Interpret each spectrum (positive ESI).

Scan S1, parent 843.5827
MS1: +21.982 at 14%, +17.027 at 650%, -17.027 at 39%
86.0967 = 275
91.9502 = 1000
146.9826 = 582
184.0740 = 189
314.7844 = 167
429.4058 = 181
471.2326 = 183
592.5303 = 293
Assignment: No confident match or formula. It comes off at 10.4 min. CE 27.5.

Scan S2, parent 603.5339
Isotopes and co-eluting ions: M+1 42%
55.0549 = 191 [C4H7+]
57.0704 = 332 [C4H9+]
67.0546 = 479 [C5H7+]
69.0702 = 593 [C5H9+]
71.0858 = 331 [C5H11+]
81.0703 = 671 [C6H9+]
83.0858 = 461 [C6H11+]
85.1017 = 239 [C6H13+]
91.9486 = 312
91.9546 = 185
95.0859 = 1000 [C7H11+]
97.1014 = 505 [C7H13+]
107.0863 = 133 [C8H11+]
109.1016 = 546 [C8H13+]
111.0805 = 112 [C7H11O+]
111.1168 = 213 [C8H15+]
121.1017 = 283 [C9H13+]
123.1176 = 125 [C9H15+]
135.1172 = 269 [C10H15+]
149.1331 = 197 [C11H17+]
265.2530 = 253 [C18H33O+]
603.5363 = 489 [C39H71O4+ (precursor)]
Assignment: Ion C39H71O4+, likely [M+H-H2O]+ of C39H72O5; structure open. Class: Glycerolipids. It comes off at 10.4 min. CE 27.5.

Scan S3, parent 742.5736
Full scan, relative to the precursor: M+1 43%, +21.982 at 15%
86.0970 = 24
91.9487 = 55
91.9548 = 50
184.0740 = 1000 [C5H15NO4P+]
221.1262 = 20
224.0705 = 25
319.8863 = 22
Assignment: [M+H]+ of PC O-34:3, C42H80NO7P (rule-based lipid annotation). It comes off at 10.5 min. CE 27.5.

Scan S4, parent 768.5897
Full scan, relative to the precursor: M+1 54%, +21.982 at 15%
86.0966 = 32
91.9524 = 22
184.0740 = 1000 [C5H15NO4P+]
Assignment: ether phosphatidylcholine; PC O-36:4; C44H82NO7P; [M+H]+. Only the total of carbons and double bonds is known. It comes off at 10.5 min. CE 27.5.

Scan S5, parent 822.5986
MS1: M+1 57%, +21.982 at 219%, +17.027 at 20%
86.0967 = 47 [C5H12N+]
91.9502 = 31
184.0740 = 1000 [C5H15NO4P+]
185.0777 = 31
Assignment: The ion is C47H85NO8P+. Class: Glycerophospholipids. It comes off at 10.5 min. CE 27.5.

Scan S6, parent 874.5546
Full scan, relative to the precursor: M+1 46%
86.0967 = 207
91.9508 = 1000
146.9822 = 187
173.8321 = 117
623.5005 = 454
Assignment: Unknown. It comes off at 10.5 min. CE 27.5.

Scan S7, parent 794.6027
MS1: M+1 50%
86.0967 = 49 [C5H12N+]
184.0740 = 1000 [C5H15NO4P+]
Assignment: [M+H]+ of PC O-38:5, C46H84NO7P (rule-based lipid annotation). Only the total of carbons and double bonds is known. It comes off at 10.6 min. CE 27.5.

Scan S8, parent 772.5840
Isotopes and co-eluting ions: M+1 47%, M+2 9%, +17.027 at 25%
86.0968 = 45 [C5H12N+]
184.0740 = 1000 [C5H15NO4P+]
185.0774 = 33
Assignment: The ion is C43H83NO8P+. Class: Glycerophospholipids. It comes off at 10.6 min. CE 27.5.

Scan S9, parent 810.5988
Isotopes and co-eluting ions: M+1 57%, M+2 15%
86.0968 = 43 [C5H12N+]
184.0740 = 1000 [C5H15NO4P+]
Assignment: PC 38:4, C46H84NO8P, [M+H]+; phosphatidylcholine by its class-specific fragments. It comes off at 10.6 min. CE 27.5.

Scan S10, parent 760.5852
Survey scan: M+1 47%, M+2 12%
86.0967 = 36
184.0740 = 1000 [C5H15NO4P+]
Assignment: Ion C42H83NO8P+, likely [M+H]+ of C42H82NO8P; structure open. Class: Glycerophospholipids. It comes off at 10.7 min. CE 27.5.

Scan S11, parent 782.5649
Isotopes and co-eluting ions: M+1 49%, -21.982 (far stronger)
81.0702 = 25
86.0967 = 281 [C5H12N+]
91.9529 = 25
95.0859 = 32
146.9823 = 1000 [C2H5NaO4P+]
184.0739 = 54
467.2529 = 32
577.5206 = 216
599.5034 = 341
723.4973 = 79 [C39H73NaO8P+ (C3H9N lost)]
782.5635 = 25 [C42H82NNaO8P+ (precursor)]
Assignment: The ion is C42H82NNaO8P+. Class: Glycerophospholipids. It comes off at 10.7 min. CE 27.5.

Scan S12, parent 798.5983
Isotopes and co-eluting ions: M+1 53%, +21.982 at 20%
86.0967 = 92 [C5H12N+]
91.9507 = 25
162.9562 = 114
184.0740 = 1000 [C5H15NO4P+]
Assignment: The ion is C45H85NO8P+. Class: Glycerophospholipids. It comes off at 10.7 min. CE 27.5.

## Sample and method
Mass spectrometer: Thermo Q Exactive Orbitrap
Run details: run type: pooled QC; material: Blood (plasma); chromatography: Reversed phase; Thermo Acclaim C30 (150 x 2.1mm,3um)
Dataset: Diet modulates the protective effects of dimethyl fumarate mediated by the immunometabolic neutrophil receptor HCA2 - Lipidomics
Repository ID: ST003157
